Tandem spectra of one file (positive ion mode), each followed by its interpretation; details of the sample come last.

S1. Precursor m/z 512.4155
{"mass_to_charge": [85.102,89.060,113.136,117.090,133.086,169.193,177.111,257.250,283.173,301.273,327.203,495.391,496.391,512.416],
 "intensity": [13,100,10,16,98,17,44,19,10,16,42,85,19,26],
 "annotation": ["C6H13+","C4H9O2+","","C6H13O2+","C6H13O3+","","C8H17O4+","","","","C14H31O8+ (loss of C12H27N)","C26H55O8+ (loss of NH3)","","C26H58NO8+ precursor"]}
Interpretation: C26H58NO8+; most likely C26H54O8 as [M+NH4]+. No structure assigned. Class: Organooxygen compounds. (p = 0.95). Eluted at 5.2 min.
Ranked candidates for C26H54O8 [M+NH4]+: Dodecylheptaglycol, CCCCCCCCCCCCOCCOCCOCCOCCOCCOCCOCCO (0.30); none of these (0.70)

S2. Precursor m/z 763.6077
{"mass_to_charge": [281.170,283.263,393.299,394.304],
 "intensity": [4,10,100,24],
 "annotation": ["","C18H35O2+","",""]}
Interpretation: The ion is C44H84NaO8+. Class: Fatty Acyls. (p = 0.99). Eluted at 7.5 min.

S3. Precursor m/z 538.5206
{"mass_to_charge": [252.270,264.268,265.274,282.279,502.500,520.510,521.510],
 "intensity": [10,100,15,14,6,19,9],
 "annotation": ["C17H34N+","C18H34N+","","C18H36NO+","C34H64NO+ (loss of 2 H2O)","C34H66NO2+ (loss of H2O)",""]}
Interpretation: ceramide; Cer 18:1;O2/16:0; C34H67NO3; [M+H]+. Double-bond positions are not determined. Eluted at 9.1 min.

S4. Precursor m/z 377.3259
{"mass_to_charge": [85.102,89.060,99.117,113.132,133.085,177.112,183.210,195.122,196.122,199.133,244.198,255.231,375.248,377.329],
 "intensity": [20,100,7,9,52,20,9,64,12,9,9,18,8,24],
 "annotation": ["C6H13+","","C7H15+","C8H17+","","","","C8H19O5+ (loss of C13H26)","","C11H19O3+ (loss of C10H26O2)","","","","C21H45O5+ precursor"]}
Interpretation: C21H45O5+; most likely C21H44O5 as [M+H]+. No structure assigned. Class: Organooxygen compounds. (p = 0.96). Eluted at 5.8 min.
Ranked candidates for C21H44O5 [M+H]+: 2-[2-[2-(2-tridecoxyethoxy)ethoxy]ethoxy]ethanol, CCCCCCCCCCCCCOCCOCCOCCOCCO (0.43); 2-[2-[2-[2-(11-methyldodecoxy)ethoxy]ethoxy]ethoxy]ethanol, CC(C)CCCCCCCCCCOCCOCCOCCOCCO (0.05); none of these (0.52)

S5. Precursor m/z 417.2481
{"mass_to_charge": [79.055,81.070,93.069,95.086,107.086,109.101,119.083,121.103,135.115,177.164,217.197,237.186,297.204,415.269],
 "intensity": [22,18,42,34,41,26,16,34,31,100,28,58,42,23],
 "annotation": ["C6H7+","C6H9+","C7H9+","C7H11+","C8H11+","C8H13+","","","","C13H21+","","C15H25O2+ (loss of C6H12O6)","",""]}
Interpretation: C21H37O8+; most likely C21H36O8 as [M+H]+. No structure assigned. (p = 0.96). Eluted at 4.3 min.

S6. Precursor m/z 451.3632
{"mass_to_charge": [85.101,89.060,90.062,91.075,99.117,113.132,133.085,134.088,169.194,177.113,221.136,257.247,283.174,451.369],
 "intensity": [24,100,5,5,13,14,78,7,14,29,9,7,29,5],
 "annotation": ["C6H13+","","","","C7H15+","C8H17+","","","","","","","C12H27O7+ (loss of C12H24)",""]}
Interpretation: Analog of Laureth-5 (CCCCCCCCCCCCOCCOCCOCCOCCOCCO); mass difference +44.0262, +C2H4O. Formula C24H50O7, [M+H]+. The formula is firmer than the structure. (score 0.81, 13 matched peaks). Eluted at 5.3 min.

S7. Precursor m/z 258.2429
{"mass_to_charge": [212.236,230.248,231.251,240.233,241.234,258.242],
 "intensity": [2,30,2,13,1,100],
 "annotation": ["","C14H32NO+ (loss of CO)","","C15H30NO+ (loss of H2O)","","C15H32NO2+ precursor"]}
Interpretation: The ion is C15H32NO2+. (p = 1.00). Eluted at 4.6 min.

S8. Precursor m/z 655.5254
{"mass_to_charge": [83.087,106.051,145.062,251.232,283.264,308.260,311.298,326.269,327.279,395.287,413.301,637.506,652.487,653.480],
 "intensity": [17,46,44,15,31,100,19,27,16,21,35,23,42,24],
 "annotation": ["","C3H8NO3+","C5H9N2O3+","","C18H35O2+","C19H34NO2+","","C19H36NO3+","C22H35N2+","","C22H41N2O5+","","",""]}
Interpretation: C37H71N2O7+; most likely C37H70N2O7 as [M+H]+. No structure assigned. Class: Carboxylic acids and derivatives. (p = 0.92). Eluted at 8.5 min.
Ranked candidates for C37H70N2O7 [M+H]+: CC(C)CCCCCCCCCCCC(=O)OC(CCCCCCCCCCCC(C)C)CC(=O)NCC(=O)NC(CO)C(=O)O (0.45); NAGlySer 15:0/17:0, CCCCCCCCCCCCCCC(=O)OC(CCCCCCCC)CCCCCCCC(=O)NCC(=O)NC(CO)C(=O)O (0.07); none of these (0.48)

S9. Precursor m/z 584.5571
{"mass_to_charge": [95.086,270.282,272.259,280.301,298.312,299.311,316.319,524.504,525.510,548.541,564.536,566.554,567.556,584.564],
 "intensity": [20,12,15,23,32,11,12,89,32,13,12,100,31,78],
 "annotation": ["C7H11+","","C16H34NO2+","C19H38N+","C19H40NO+","","","C33H66NO3+ (loss of C3H8O)","","C36H70NO2+ (loss of 2 H2O)","","C36H72NO3+ (loss of H2O)","","C36H74NO4+ precursor"]}
Interpretation: Lipid Cer 36:0;O3 (C36H73NO4, [M+H]+); chains and positions are not fixed. (p = 0.90). Eluted at 9.0 min.

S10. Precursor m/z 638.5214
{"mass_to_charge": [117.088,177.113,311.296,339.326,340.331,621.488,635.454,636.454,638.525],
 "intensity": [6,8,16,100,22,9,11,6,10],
 "annotation": ["","","C20H39O2+","C22H43O2+","","","","","C34H72NO9+ precursor"]}
Interpretation: C34H72NO9+; most likely C34H68O9 as [M+NH4]+. No structure assigned. (p = 0.91). Eluted at 7.7 min.
Ranked candidates for C34H68O9 [M+NH4]+: CCCCCCCCCCCCCCCCCCCC(=O)OCCOCCOCCOCCOCCOCCOCCO (in silico) (0.18); CCCCCCCCC=CCCCCCCCCOCCOCCOCCOCCOCCOCCOCCOCCO (0.07); none of these (0.75)

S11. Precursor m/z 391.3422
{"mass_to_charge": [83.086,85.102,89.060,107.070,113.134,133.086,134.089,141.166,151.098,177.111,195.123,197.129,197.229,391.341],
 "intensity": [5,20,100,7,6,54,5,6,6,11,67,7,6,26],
 "annotation": ["C6H11+","C6H13+","","C4H11O3+","","","","","","","C8H19O5+ (loss of C14H28)","","","C22H47O5+ precursor"]}
Interpretation: C22H47O5+; most likely C22H46O5 as [M+H]+. No structure assigned. Class: Organooxygen compounds. (p = 0.98). Eluted at 6.1 min.
Ranked candidates for C22H46O5 [M+H]+: 2-[2-[2-(2-tetradecoxyethoxy)ethoxy]ethoxy]ethanol, CCCCCCCCCCCCCCOCCOCCOCCOCCO (0.48); none of these (0.52)

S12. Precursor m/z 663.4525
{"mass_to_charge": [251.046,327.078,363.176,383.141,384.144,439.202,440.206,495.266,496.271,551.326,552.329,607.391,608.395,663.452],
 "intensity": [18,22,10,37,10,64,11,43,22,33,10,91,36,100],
 "annotation": ["","C18H16O4P+","","C22H24O4P+","","C26H32O4P+","","C30H40O4P+ (loss of C12H24)","","C34H48O4P+ (loss of C8H16)","","C38H56O4P+ (loss of C4H8)","","C42H64O4P+ precursor"]}
Interpretation: C42H63O4P, [M+H]+: Tris(2,4-di-tert-butylphenyl)phosphate or an isomer (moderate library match). CC(C)(C)c1ccc(OP(=O)(Oc2ccc(C(C)(C)C)cc2C(C)(C)C)Oc2ccc(C(C)(C)C)cc2C(C)(C)C)c(C(C)(C)C)c1. Class: Organic phosphoric acids and derivatives. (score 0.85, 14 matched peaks). Eluted at 9.5 min.

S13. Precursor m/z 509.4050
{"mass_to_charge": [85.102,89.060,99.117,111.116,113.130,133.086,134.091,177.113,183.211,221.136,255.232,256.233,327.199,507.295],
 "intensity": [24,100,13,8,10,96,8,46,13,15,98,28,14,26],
 "annotation": ["C6H13+","","C7H15+","C8H15+","","","","","C13H27+","","C16H31O2+","","",""]}
Interpretation: C27H57O8+; most likely C27H56O8 as [M+H]+. No structure assigned. Class: Organooxygen compounds. (p = 0.94). Eluted at 5.6 min.
Ranked candidates for C27H56O8 [M+H]+: CCCCCCCCCCCCCOCCOCCOCCOCCOCCOCCOCCO (0.20); CC(C)CCCCCCCCCCOCCOCCOCCOCCOCCOCCOCCO (0.05); none of these (0.75)

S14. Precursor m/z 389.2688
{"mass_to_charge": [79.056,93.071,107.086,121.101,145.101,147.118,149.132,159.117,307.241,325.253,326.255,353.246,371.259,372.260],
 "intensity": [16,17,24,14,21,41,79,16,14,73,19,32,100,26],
 "annotation": ["","C7H9+","C8H11+","C9H13+","C11H13+","","C11H17+","C12H15+","C23H31+ (loss of CH6O4)","C23H33O+ (loss of CH2O2 + H2O)","","C24H33O2+ (loss of 2 H2O)","C24H35O3+ (loss of H2O)",""]}
Interpretation: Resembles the [M+H-H2O]+ spectrum of Gitoxigenin (CC12CCC(O)CC1CCC1C2CCC2(C)C(C3=CC(=O)OC3)C(O)CC12O, m/z 373.2373); the precursor differs by +CH4. Ion formula C24H37O4+. The link is tentative. Eluted at 3.8 min.

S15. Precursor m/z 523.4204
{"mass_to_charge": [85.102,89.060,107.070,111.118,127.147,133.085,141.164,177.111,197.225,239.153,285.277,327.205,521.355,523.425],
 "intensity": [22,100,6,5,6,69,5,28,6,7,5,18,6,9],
 "annotation": ["C6H13+","","C4H11O3+","","C9H19+","","C10H21+","","C14H29+","","","","","C28H59O8+ precursor"]}
Interpretation: C28H59O8+; most likely C28H58O8 as [M+H]+. No structure assigned. Class: Organooxygen compounds. (p = 0.95). Eluted at 6.0 min.
Ranked candidates for C28H58O8 [M+H]+: CCCCCCCCCCCCCCOCCOCCOCCOCCOCCOCCOCCO (0.30); none of these (0.70)

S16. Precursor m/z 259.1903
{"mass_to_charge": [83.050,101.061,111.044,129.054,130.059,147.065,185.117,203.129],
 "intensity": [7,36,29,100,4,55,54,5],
 "annotation": ["C5H7O+ (loss of C9H20O3)","C5H9O2+ (loss of C9H18O2)","C6H7O2+ (loss of C8H20O2)","C6H9O3+ (loss of C8H18O)","","C6H11O4+ (loss of C8H16)","C10H17O3+ (loss of C4H10O)",""]}
Interpretation: Neutral formula C14H26O4 ([M+H]+); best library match dibutyladipate, SMILES CCCCOC(=O)CCCCC(=O)OCCCC. Class: Lipids and lipid-like molecules > Fatty Acyls. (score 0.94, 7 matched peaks). Eluted at 4.8 min.

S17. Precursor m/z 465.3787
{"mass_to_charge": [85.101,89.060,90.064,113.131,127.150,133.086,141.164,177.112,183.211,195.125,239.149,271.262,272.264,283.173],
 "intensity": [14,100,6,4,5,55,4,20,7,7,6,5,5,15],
 "annotation": ["C6H13+","","","","","","C10H21+","","C13H27+","","C10H23O6+","","",""]}
Interpretation: C25H53O7+; most likely C25H52O7 as [M+H]+. No structure assigned. Class: Organooxygen compounds. (p = 0.97). Eluted at 5.6 min.
Ranked candidates for C25H52O7 [M+H]+: CCCCCCCCCCCCCOCCOCCOCCOCCOCCOCCO (0.30); CC(C)CCCCCCCCCCOCCOCCOCCOCCOCCOCCO (0.05); none of these (0.65)

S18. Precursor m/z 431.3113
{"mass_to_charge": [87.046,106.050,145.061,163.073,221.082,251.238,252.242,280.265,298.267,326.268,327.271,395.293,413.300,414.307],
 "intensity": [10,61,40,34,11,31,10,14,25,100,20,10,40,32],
 "annotation": ["","C3H8NO3+","C5H9N2O3+","","C12H13O4+","C17H31O+ (loss of C5H12N2O5)","","C18H34NO+ (loss of C4H9NO5)","","C19H36NO3+ (loss of C3H7NO3)","","C22H39N2O4+ (loss of 2 H2O)","C22H41N2O5+ (loss of H2O)",""]}
Interpretation: C22H43N2O6+; most likely C22H42N2O6 as [M+H]+. No structure assigned. Class: Carboxylic acids and derivatives. (p = 0.93). Eluted at 4.7 min.
Ranked candidates for C22H42N2O6 [M+H]+: N-3-hydroxy-13-methyl-hexadecanoyl glycyl-serine, CC(C)CCCCCCCCCCCC(O)CC(=O)NCC(=O)NC(CO)C(=O)O (0.46); CCCCCCCCCCCCCCC(O)CC(=O)NCC(=O)NC(CO)C(=O)O (in silico) (0.04); none of these (0.50)

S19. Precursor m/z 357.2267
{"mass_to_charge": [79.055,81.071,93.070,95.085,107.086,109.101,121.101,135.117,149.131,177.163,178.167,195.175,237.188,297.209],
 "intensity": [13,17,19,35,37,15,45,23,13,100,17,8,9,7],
 "annotation": ["C6H7+","","C7H9+","C7H11+","C8H11+","C8H13+","C9H13+","C10H15+","","C13H21+ (loss of C6H12O6)","","C13H23O+ (loss of C6H10O5)","",""]}
Interpretation: C19H33O6+; most likely C19H32O6 as [M+H]+. No structure assigned. (p = 0.96). Eluted at 4.3 min.

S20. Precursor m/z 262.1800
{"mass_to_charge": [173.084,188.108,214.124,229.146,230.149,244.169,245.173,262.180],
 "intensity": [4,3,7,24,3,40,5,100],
 "annotation": ["C11H11NO+•","","C14H16NO+ (loss of C2H8O)","C15H19NO+•","","C16H22NO+ (loss of H2O)","","C16H24NO2+ precursor"]}
Interpretation: C16H24NO2+; most likely C16H23NO2 as [M+H]+. No structure assigned. (p = 0.94). Eluted at 4.3 min.

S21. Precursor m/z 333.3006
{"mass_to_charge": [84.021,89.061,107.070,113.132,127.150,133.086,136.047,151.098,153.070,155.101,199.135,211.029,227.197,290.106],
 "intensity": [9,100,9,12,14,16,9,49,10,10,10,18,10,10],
 "annotation": ["","","C4H11O3+","C8H17+","","","","","","","","","",""]}
Interpretation: C19H41O4+; most likely C19H40O4 as [M+H]+. No structure assigned. Class: Organooxygen compounds. (p = 0.92). Eluted at 5.8 min.
Ranked candidates for C19H40O4 [M+H]+: 2-[2-(2-tridecoxyethoxy)ethoxy]ethanol, CCCCCCCCCCCCCOCCOCCOCCO (0.48); none of these (0.52)

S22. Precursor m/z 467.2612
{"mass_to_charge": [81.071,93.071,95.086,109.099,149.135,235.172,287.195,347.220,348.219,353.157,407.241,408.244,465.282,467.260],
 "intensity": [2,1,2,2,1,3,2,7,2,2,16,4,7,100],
 "annotation": ["","C7H9+","C7H11+","","","","","C19H32NaO4+ (loss of C4H8O4)","","C16H26NaO7+ (loss of C7H14O)","C21H36NaO6+ (loss of C2H4O2)","","","C23H40NaO8+ precursor"]}
Interpretation: C23H40NaO8+; most likely C23H40O8 as [M+Na]+. No structure assigned. (p = 0.90). Eluted at 4.7 min.

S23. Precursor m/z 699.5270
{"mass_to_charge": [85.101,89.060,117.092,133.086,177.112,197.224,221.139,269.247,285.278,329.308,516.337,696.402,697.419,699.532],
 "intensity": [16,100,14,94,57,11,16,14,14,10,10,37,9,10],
 "annotation": ["C6H13+","C4H9O2+","C6H13O2+","C6H13O3+","C8H17O4+","","C10H21O5+","C17H33O2+","C18H37O2+","","","","","C36H75O12+ precursor"]}
Interpretation: C36H75O12+; most likely C36H74O12 as [M+H]+. No structure assigned. Class: Organooxygen compounds. (p = 0.92). Eluted at 5.9 min.
Ranked candidates for C36H74O12 [M+H]+: CCCCCCCCCCCCCCOCCOCCOCCOCCOCCOCCOCCOCCOCCOCCOCCO (0.47); none of these (0.53)

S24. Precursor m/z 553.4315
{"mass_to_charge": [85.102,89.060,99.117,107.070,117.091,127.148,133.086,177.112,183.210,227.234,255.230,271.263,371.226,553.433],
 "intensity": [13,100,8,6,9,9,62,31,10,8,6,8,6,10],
 "annotation": ["C6H13+","C4H9O2+","C7H15+","C4H11O3+","C6H13O2+","C9H19+","C6H13O3+","C8H17O4+","C13H27+","","","C17H35O2+","C16H35O9+ (loss of C13H26)","C29H61O9+ precursor"]}
Interpretation: C29H61O9+; most likely C29H60O9 as [M+H]+. No structure assigned. Class: Organooxygen compounds. (p = 0.94). Eluted at 5.6 min.
Ranked candidates for C29H60O9 [M+H]+: CCCCCCCCCCCCCOCCOCCOCCOCCOCCOCCOCCOCCO (0.19); CC(C)CCCCCCCCCCOCCOCCOCCOCCOCCOCCOCCOCCO (0.05); none of these (0.76)

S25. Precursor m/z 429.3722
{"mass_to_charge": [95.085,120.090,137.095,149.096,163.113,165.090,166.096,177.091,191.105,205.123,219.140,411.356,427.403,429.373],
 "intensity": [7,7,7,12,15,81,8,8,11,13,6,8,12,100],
 "annotation": ["C7H11+","","C9H13O+","C10H13O+","","C10H13O2+","","C11H13O2+","","C13H17O2+","","","","C29H49O2+ precursor"]}
Interpretation: The ion is C29H49O2+. (p = 0.99). Eluted at 9.0 min.

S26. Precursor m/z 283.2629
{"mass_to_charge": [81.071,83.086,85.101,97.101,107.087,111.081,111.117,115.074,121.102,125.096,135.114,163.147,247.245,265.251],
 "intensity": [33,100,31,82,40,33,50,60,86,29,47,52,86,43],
 "annotation": ["C6H9+","C6H11+","C6H13+ (loss of C12H22O2)","C7H13+ (loss of C11H22O2)","","C7H11O+ (loss of C11H24O)","C8H15+ (loss of C10H20O2)","","C9H13+ (loss of C9H22O2)","C8H13O+ (loss of C10H22O)","","","",""]}
Interpretation: The ion is C18H35O2+. (p = 1.00). Eluted at 5.3 min.

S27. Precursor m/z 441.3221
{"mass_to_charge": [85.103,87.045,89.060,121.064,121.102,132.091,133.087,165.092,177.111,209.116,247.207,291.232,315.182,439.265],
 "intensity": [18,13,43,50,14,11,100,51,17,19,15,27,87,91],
 "annotation": ["","C4H7O2+","","C8H9O+","","","","C10H13O2+","","","C17H27O+ (loss of C8H18O5)","C19H31O2+ (loss of C6H14O4)","C16H27O6+ (loss of C9H18)",""]}
Interpretation: C25H45O6+; most likely C25H44O6 as [M+H]+. No structure assigned. Class: Benzene and substituted derivatives. (p = 0.93). Eluted at 5.1 min.
Ranked candidates for C25H44O6 [M+H]+: CCCCCCC(C)(C)c1ccc(OCCOCCOCCOCCOCCO)cc1 (0.23); CCCCCCCCCc1ccc(OCCOCCOCCOCCOCCO)cc1 (0.22); none of these (0.55)

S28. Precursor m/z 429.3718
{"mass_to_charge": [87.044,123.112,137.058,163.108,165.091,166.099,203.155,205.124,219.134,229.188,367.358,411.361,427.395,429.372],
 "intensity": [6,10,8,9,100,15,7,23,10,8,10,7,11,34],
 "annotation": ["C4H7O2+","","","","C10H13O2+","C10H14O2+•","","C13H17O2+","","","","C29H47O+ (loss of H2O)","","C29H49O2+ precursor"]}
Interpretation: The ion is C29H49O2+. (p = 0.96). Eluted at 8.6 min.

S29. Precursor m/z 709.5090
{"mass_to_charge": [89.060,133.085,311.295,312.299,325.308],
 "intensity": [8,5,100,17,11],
 "annotation": ["C4H9O2+","C6H13O3+","C20H39O2+","",""]}
Interpretation: C37H73O12+; most likely C37H72O12 as [M+H]+. No structure assigned. (p = 0.93). Eluted at 7.3 min.
Ranked candidates for C37H72O12 [M+H]+: CCCCCCCCCCCCCCCCCC(=O)OCCOCCOCCOCCOCCOCCOCCOCCOCCC(=O)O (0.37); CCCCCCCCCCCCCCCCCC(=O)OCCOCCOCCOCCOCCOCCOCCOCCOCC(=O)OC (0.19); none of these (0.44)

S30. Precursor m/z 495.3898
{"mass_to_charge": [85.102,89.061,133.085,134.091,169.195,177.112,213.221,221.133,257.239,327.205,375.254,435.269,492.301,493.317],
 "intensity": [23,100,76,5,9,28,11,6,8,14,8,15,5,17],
 "annotation": ["C6H13+","C4H9O2+","C6H13O3+","","C12H25+","C8H17O4+","C14H29O+","","","","","","",""]}
Interpretation: The ion is C26H55O8+. Class: Organooxygen compounds. (p = 0.99). Eluted at 5.3 min.

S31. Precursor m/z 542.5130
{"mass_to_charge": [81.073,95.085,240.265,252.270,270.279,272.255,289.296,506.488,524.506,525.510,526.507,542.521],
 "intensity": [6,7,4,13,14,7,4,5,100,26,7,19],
 "annotation": ["","C7H11+","","C17H34N+","C17H36NO+","","","","C33H66NO3+ (loss of H2O)","","","C33H68NO4+ precursor"]}
Interpretation: C33H68NO4+; most likely C33H67NO4 as [M+H]+. No structure assigned. Class: Sphingolipids. (p = 0.96). Eluted at 8.6 min.

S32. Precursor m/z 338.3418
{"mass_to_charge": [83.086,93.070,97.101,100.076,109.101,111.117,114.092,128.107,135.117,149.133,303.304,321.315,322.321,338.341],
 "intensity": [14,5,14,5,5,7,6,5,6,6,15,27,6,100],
 "annotation": ["C6H11+","C7H9+","C7H13+","C5H10NO+","C8H13+","C8H15+","C6H12NO+","C7H14NO+","C10H15+","C11H17+ (loss of C11H27NO)","C22H39+ (loss of H2O + NH3)","C22H41O+ (loss of NH3)","","C22H44NO+ precursor"]}
Interpretation: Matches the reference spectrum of FA 22:1 amide: C22H43NO, ion [M+H]+. Belongs to fatty acid amide. Eluted at 7.6 min.

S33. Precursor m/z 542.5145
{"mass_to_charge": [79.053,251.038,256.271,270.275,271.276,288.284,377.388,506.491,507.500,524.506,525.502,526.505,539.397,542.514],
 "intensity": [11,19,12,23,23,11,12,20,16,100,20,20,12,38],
 "annotation": ["C6H7+","","","","","","","C33H64NO2+ (loss of 2 H2O)","","C33H66NO3+ (loss of H2O)","","","","C33H68NO4+ precursor"]}
Interpretation: The ion is C33H68NO4+. (p = 0.92). Eluted at 8.2 min.

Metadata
Organism: Homo sapiens
Acquired on: maXis
Preparation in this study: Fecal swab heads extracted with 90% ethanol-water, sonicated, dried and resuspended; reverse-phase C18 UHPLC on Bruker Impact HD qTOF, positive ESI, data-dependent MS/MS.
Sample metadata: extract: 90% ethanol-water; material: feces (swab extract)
Dataset: AMG Veg 500 09222016
MassIVE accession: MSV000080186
